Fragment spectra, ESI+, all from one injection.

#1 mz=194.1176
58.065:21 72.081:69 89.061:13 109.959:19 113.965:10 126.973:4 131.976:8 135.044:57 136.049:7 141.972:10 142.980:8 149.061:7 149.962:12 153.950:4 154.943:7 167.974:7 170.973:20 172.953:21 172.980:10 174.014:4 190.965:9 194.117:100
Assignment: Fragment formulas: 135.044 C8H7O2+, 72.081 C4H10N+, 58.065 C3H8N+. C11H16NO2+; most likely C11H15NO2 as [M+H]+. No structure assigned. Estimated probability 0.94. RT 1.0 min.

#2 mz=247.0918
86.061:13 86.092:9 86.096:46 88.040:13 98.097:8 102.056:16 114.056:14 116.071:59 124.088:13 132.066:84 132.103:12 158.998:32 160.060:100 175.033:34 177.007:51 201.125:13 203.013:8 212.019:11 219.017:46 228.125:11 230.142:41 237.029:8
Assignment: Main product ions: 160.060 C6H10NO4+, 132.066 C5H10NO3+, 116.071 C5H10NO2+, 114.056 C5H8NO2+, 102.056 C4H8NO2+, 86.096 C5H12N+. The ion is C9H15N2O6+. Class: Carboxylic acids and derivatives. Estimated probability 0.96. RT 0.6 min.
Possible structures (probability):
0.29 O=C(O)CN(CO)CCN(CC(=O)O)CC(=O)O as [M+H-H2O]+
0.05 NC(CC(=O)O)C(=O)N1CC(O)CC1C(=O)O as [M+H]+
0.66 none of these

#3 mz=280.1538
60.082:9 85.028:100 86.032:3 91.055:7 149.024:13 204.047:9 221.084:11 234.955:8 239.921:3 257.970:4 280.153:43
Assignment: Fragments: 149.024 C8H5O3+, 91.055 C7H7+, 85.028 C4H5O2+, 60.082 C3H10N+. The ion is C15H22NO4+. Estimated probability 1.00. RT 1.6 min.

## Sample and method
Organism or sample type: Homo sapiens
MS platform: Q Exactive
Preparation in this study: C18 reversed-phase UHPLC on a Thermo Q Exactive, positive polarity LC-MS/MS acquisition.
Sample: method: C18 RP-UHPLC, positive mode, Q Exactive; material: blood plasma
Data set: ONR HumanStudy
